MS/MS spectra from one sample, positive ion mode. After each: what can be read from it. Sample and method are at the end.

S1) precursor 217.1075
pic 55.0544 / 83 = C4H7+
pic 83.0492 / 121 = C5H7O+
pic 85.0650 / 40 = C5H9O+
pic 89.0598 / 194 = C4H9O2+
pic 101.0600 / 154 = C5H9O2+
pic 111.0443 / 658 = C6H7O2+
pic 126.0915 / 27
pic 127.0753 / 37
pic 129.0546 / 198 = C6H9O3+ loss of C4H8O2
pic 155.0702 / 935 = C8H11O3+ loss of C2H6O2
pic 173.0807 / 1000 = C8H13O4+ loss of C2H4O
pic 199.0961 / 116 = C10H15O4+ loss of H2O
pic 217.1071 / 995 = precursor
Call: The ion is C10H17O5+. Retention 1.8 min.

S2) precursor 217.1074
pic 55.0544 / 63 = C4H7+
pic 83.0492 / 122 = C5H7O+
pic 85.0648 / 31
pic 89.0599 / 182 = C4H9O2+
pic 99.0446 / 23
pic 101.0601 / 141 = C5H9O2+
pic 111.0443 / 620 = C6H7O2+
pic 111.0807 / 25
pic 113.0600 / 24
pic 127.0754 / 39
pic 129.0546 / 185 = C6H9O3+ loss of C4H8O2
pic 139.9630 / 22
pic 155.0702 / 875 = C8H11O3+ loss of C2H6O2
pic 157.9743 / 25
pic 173.0807 / 989 = C8H13O4+ loss of C2H4O
pic 199.0960 / 114 = C10H15O4+ loss of H2O
pic 217.1071 / 1000 = precursor
Call: The ion is C10H17O5+. Retention 1.9 min.

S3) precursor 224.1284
pic 58.0653 / 99 = C3H8N+
pic 60.0810 / 53 = C3H10N+
pic 79.0543 / 54 = C6H7+
pic 91.0544 / 33 = C7H7+
pic 93.0701 / 177 = C7H9+
pic 113.9638 / 21
pic 119.0493 / 50 = C8H7O+
pic 121.0649 / 143 = C8H9O+
pic 131.9743 / 7
pic 141.9586 / 23
pic 155.9746 / 13
pic 156.9826 / 7
pic 159.9691 / 30
pic 165.0545 / 328 = C9H9O3+ loss of C3H9N
pic 177.9560 / 9
pic 200.9720 / 19
pic 206.1175 / 9
pic 224.1282 / 1000 = precursor
Call: The ion is C12H18NO3+. Retention 2.1 min.

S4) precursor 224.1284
pic 58.0653 / 91 = C3H8N+
pic 60.0810 / 49 = C3H10N+
pic 79.0543 / 59 = C6H7+
pic 91.0544 / 28 = C7H7+
pic 93.0701 / 187 = C7H9+
pic 113.9638 / 16
pic 119.0493 / 40 = C8H7O+
pic 121.0649 / 156 = C8H9O+
pic 141.9586 / 18
pic 155.9747 / 20
pic 156.9825 / 9
pic 159.9689 / 24
pic 165.0546 / 331 = C9H9O3+ loss of C3H9N
pic 177.9560 / 13
pic 182.0485 / 8
pic 200.9720 / 25
pic 206.1171 / 7
pic 224.1283 / 1000 = precursor
Call: The ion is C12H18NO3+. Retention 1.8 min.

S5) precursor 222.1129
pic 58.0654 / 316 = C3H8N+
pic 59.0732 / 37
pic 60.0809 / 8
pic 87.0443 / 11
pic 91.0544 / 79 = C7H7+
pic 99.0443 / 15 = C5H7O2+
pic 107.0494 / 9
pic 113.0599 / 10
pic 118.0412 / 22
pic 119.0493 / 348 = C8H7O+
pic 123.0442 / 13
pic 135.0440 / 89 = C8H7O2+ loss of C4H9NO
pic 141.0546 / 37 = C7H9O3+ loss of C5H7N
pic 159.0651 / 45
pic 163.0390 / 90 = C9H7O3+ loss of C3H9N
pic 163.0754 / 17 = C10H11O2+ loss of C2H5NO
pic 169.0495 / 10
pic 178.1226 / 378 = C11H16NO+ loss of CO2
pic 222.1127 / 1000 = precursor
Call: The ion is C12H16NO3+. Retention 2.1 min.
Ranked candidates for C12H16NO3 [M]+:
C[N+](C)(C)CC(=O)c1ccc(C(=O)O)cc1 (in silico) (0.09)
C[N+](C)(C)C(C(=O)O)C(=O)c1ccccc1 (in silico) (0.07)
none of these (0.84)

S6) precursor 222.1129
pic 58.0654 / 319 = C3H8N+
pic 59.0732 / 38
pic 91.0545 / 80 = C7H7+
pic 118.0414 / 22
pic 119.0493 / 329 = C8H7O+
pic 135.0440 / 84 = C8H7O2+ loss of C4H9NO
pic 163.0390 / 86 = C9H7O3+ loss of C3H9N
pic 178.1226 / 366 = C11H16NO+ loss of CO2
pic 222.1127 / 1000 = precursor
Call: The ion is C12H16NO3+. Retention 2.0 min.
Ranked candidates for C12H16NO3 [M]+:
C[N+](C)(C)CC(=O)c1ccc(C(=O)O)cc1 (in silico) (0.09)
C[N+](C)(C)C(C(=O)O)C(=O)c1ccccc1 (in silico) (0.07)
none of these (0.84)

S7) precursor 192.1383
pic 58.0653 / 140 = C3H8N+
pic 105.0701 / 98 = C8H9+ loss of C4H9NO
pic 133.0647 / 510 = C9H9O+ loss of C3H9N
pic 192.1380 / 1000 = precursor
Call: The ion is C12H18NO+. Retention 2.1 min.
Ranked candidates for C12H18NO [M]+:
(4-acetylphenyl)methyl-trimethylazanium, CC(=O)c1ccc(C[N+](C)(C)C)cc1 (0.30)
none of these (0.70)

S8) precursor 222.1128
pic 58.0654 / 304 = C3H8N+
pic 59.0732 / 34
pic 87.0442 / 9
pic 91.0544 / 72 = C7H7+
pic 99.0443 / 15 = C5H7O2+
pic 117.0549 / 23 = C5H9O3+
pic 118.0413 / 26
pic 119.0493 / 321 = C8H7O+
pic 125.0598 / 9
pic 135.0440 / 89 = C8H7O2+ loss of C4H9NO
pic 163.0389 / 94 = C9H7O3+ loss of C3H9N
pic 178.1225 / 365 = C11H16NO+ loss of CO2
pic 187.0965 / 22
pic 205.1066 / 11
pic 222.1126 / 1000 = precursor
Call: The ion is C12H16NO3+. Retention 1.9 min.
Ranked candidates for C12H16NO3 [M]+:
C[N+](C)(C)CC(=O)c1ccc(C(=O)O)cc1 (in silico) (0.09)
C[N+](C)(C)C(C(=O)O)C(=O)c1ccccc1 (in silico) (0.07)
none of these (0.84)

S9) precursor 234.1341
pic 89.0599 / 58 = C4H9O2+
pic 97.0652 / 45 = C6H9O+
pic 101.0602 / 26
pic 111.0444 / 202 = C6H7O2+
pic 129.0547 / 68 = C6H9O3+
pic 155.0703 / 222 = C8H11O3+ loss of C2H9NO2
pic 171.1017 / 33
pic 173.0807 / 442 = C8H13O4+ loss of C2H7NO
pic 181.0501 / 22
pic 181.0855 / 26
pic 199.0600 / 43
pic 199.0967 / 75 = C10H15O4+ loss of H2O + NH3
pic 217.0729 / 28
pic 217.1073 / 1000 = C10H17O5+ loss of NH3
Call: The ion is C10H20NO5+. Retention 1.9 min.

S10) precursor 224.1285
pic 58.0654 / 96 = C3H8N+
pic 60.0810 / 63 = C3H10N+
pic 79.0543 / 68 = C6H7+
pic 91.0544 / 31 = C7H7+
pic 93.0702 / 199 = C7H9+
pic 113.9642 / 8
pic 119.0493 / 40 = C8H7O+
pic 121.0649 / 161 = C8H9O+
pic 141.9589 / 10
pic 155.9748 / 15
pic 159.9690 / 15
pic 165.0546 / 340 = C9H9O3+ loss of C3H9N
pic 177.9561 / 9
pic 200.9721 / 17
pic 224.1283 / 1000 = precursor
Call: The ion is C12H18NO3+. Retention 1.9 min.
Ranked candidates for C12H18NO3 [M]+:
tyrosine betaine, C[N+](C)(C)C(Cc1ccc(O)cc1)C(=O)O (0.10)
C[N+](C)(C)CC(OC(=O)O)c1ccccc1 (in silico) (0.05)
none of these (0.85)

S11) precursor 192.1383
pic 58.0653 / 129 = C3H8N+
pic 105.0702 / 92 = C8H9+ loss of C4H9NO
pic 133.0647 / 477 = C9H9O+ loss of C3H9N
pic 192.1381 / 1000 = precursor
Call: The ion is C12H18NO+. Retention 1.9 min.
Ranked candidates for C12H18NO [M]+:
(4-acetylphenyl)methyl-trimethylazanium, CC(=O)c1ccc(C[N+](C)(C)C)cc1 (0.30)
none of these (0.70)

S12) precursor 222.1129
pic 58.0653 / 314 = C3H8N+
pic 59.0731 / 30
pic 83.0491 / 12
pic 85.0283 / 9
pic 87.0441 / 14
pic 91.0544 / 82 = C7H7+
pic 99.0442 / 32 = C5H7O2+
pic 109.0647 / 8
pic 111.0444 / 21 = C6H7O2+
pic 117.0549 / 55 = C5H9O3+
pic 118.0412 / 22
pic 119.0493 / 315 = C8H7O+
pic 123.0806 / 8
pic 125.0598 / 18 = C7H9O2+ loss of C5H7NO
pic 127.0752 / 13
pic 129.0544 / 13
pic 129.9713 / 12
pic 135.0440 / 80 = C8H7O2+ loss of C4H9NO
pic 141.0543 / 11
pic 141.0906 / 12
pic 151.0752 / 14
pic 163.0389 / 90 = C9H7O3+ loss of C3H9N
pic 169.0857 / 23 = C9H13O3+ loss of C3H3N
pic 178.1225 / 371 = C11H16NO+ loss of CO2
pic 187.0596 / 9
pic 187.0966 / 40
pic 203.9711 / 11
pic 204.1013 / 12
pic 205.1062 / 17
pic 222.1126 / 1000 = precursor
Call: The ion is C12H16NO3+. Retention 1.8 min.
Ranked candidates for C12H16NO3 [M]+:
C[N+](C)(C)CC(=O)c1ccc(C(=O)O)cc1 (in silico) (0.09)
C[N+](C)(C)C(C(=O)O)C(=O)c1ccccc1 (in silico) (0.07)
none of these (0.84)

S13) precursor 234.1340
pic 55.0545 / 24
pic 83.0491 / 22
pic 89.0599 / 51 = C4H9O2+
pic 97.0650 / 23
pic 99.0442 / 24
pic 101.0601 / 50 = C5H9O2+
pic 111.0443 / 180 = C6H7O2+
pic 111.0806 / 24
pic 111.0919 / 67
pic 125.0601 / 21
pic 129.0546 / 55 = C6H9O3+
pic 135.0807 / 25
pic 139.0755 / 20
pic 140.1179 / 21
pic 151.0752 / 69 = C9H11O2+ loss of CH9NO3
pic 152.0699 / 57 = C8H10NO2+ loss of C2H10O3
pic 153.0545 / 127 = C8H9O3+ loss of C2H11NO2
pic 153.0909 / 28
pic 155.0704 / 185 = C8H11O3+ loss of C2H9NO2
pic 163.0752 / 60 = C10H11O2+ loss of H9NO3
pic 171.0653 / 20
pic 173.0807 / 364 = C8H13O4+ loss of C2H7NO
pic 175.0755 / 22
pic 181.0859 / 234 = C10H13O3+ loss of 2 H2O + NH3
pic 199.0599 / 151
pic 199.0963 / 139 = C10H15O4+ loss of H2O + NH3
pic 217.1073 / 1000 = C10H17O5+ loss of NH3
Call: The ion is C10H20NO5+. Retention 2.2 min.

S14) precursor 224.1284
pic 58.0654 / 95 = C3H8N+
pic 60.0810 / 55 = C3H10N+
pic 79.0543 / 62 = C6H7+
pic 91.0544 / 33 = C7H7+
pic 93.0702 / 189 = C7H9+
pic 113.9639 / 8
pic 119.0493 / 46 = C8H7O+
pic 121.0649 / 149 = C8H9O+
pic 141.9588 / 10
pic 155.9746 / 7
pic 159.9690 / 11
pic 165.0546 / 331 = C9H9O3+ loss of C3H9N
pic 200.9721 / 9
pic 224.1283 / 1000 = precursor
Call: The ion is C12H18NO3+. Retention 2.0 min.
Ranked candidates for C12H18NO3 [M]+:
tyrosine betaine, C[N+](C)(C)C(Cc1ccc(O)cc1)C(=O)O (0.10)
C[N+](C)(C)CC(OC(=O)O)c1ccccc1 (in silico) (0.05)
none of these (0.85)

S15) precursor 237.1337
pic 55.0544 / 27
pic 55.9346 / 21
pic 57.0336 / 28
pic 59.0494 / 220 = C3H7O+
pic 71.0491 / 72 = C4H7O+
pic 77.0597 / 49 = C3H9O2+
pic 83.0490 / 33
pic 85.0286 / 1000 = C4H5O2+
pic 85.0650 / 163 = C5H9O+
pic 87.0442 / 148 = C4H7O2+
pic 99.0443 / 114 = C5H7O2+
pic 101.0602 / 41 = C5H9O2+
pic 105.0709 / 21
pic 107.0858 / 20
pic 111.0440 / 74 = C6H7O2+
pic 113.0600 / 35
pic 117.0549 / 36
pic 129.0546 / 72 = C6H9O3+
pic 143.0705 / 104 = C7H11O3+ loss of C3H10O3
pic 149.0964 / 28
pic 161.0809 / 343 = C7H13O4+ loss of C3H8O2
pic 191.1066 / 26
pic 213.9232 / 43
pic 219.0496 / 57
pic 219.1018 / 29
Call: C10H21O6+; most likely C10H20O6 as [M+H]+. No structure assigned. Retention 2.0 min.

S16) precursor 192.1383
pic 58.0653 / 137 = C3H8N+
pic 105.0701 / 103 = C8H9+ loss of C4H9NO
pic 133.0647 / 506 = C9H9O+ loss of C3H9N
pic 192.1380 / 1000 = precursor
Call: The ion is C12H18NO+. Retention 1.8 min.
Ranked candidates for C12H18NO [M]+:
(4-acetylphenyl)methyl-trimethylazanium, CC(=O)c1ccc(C[N+](C)(C)C)cc1 (0.30)
none of these (0.70)

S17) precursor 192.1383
pic 58.0653 / 134 = C3H8N+
pic 105.0702 / 102 = C8H9+ loss of C4H9NO
pic 133.0648 / 499 = C9H9O+ loss of C3H9N
pic 192.1381 / 1000 = precursor
Call: The ion is C12H18NO+. Retention 2.0 min.
Ranked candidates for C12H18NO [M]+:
(4-acetylphenyl)methyl-trimethylazanium, CC(=O)c1ccc(C[N+](C)(C)C)cc1 (0.30)
none of these (0.70)

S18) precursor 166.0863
pic 60.0810 / 113
pic 103.0546 / 27 = C8H7+ loss of CH5NO2
pic 107.0494 / 470 = C7H7O+ loss of C2H5NO
pic 120.0809 / 1000 = C8H10N+ loss of CH2O2
pic 131.0491 / 33 = C9H7O+ loss of H2O + NH3
pic 166.0861 / 76 = precursor
Call: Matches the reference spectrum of Phenylalanine. Formula C9H11NO2, ion [M+H]+, structure c1ccccc1CC(N)C(=O)O. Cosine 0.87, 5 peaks. Retention 2.2 min.

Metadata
Source given for the study: Cyanobacteria
Acquired on: Q Exactive
Preparation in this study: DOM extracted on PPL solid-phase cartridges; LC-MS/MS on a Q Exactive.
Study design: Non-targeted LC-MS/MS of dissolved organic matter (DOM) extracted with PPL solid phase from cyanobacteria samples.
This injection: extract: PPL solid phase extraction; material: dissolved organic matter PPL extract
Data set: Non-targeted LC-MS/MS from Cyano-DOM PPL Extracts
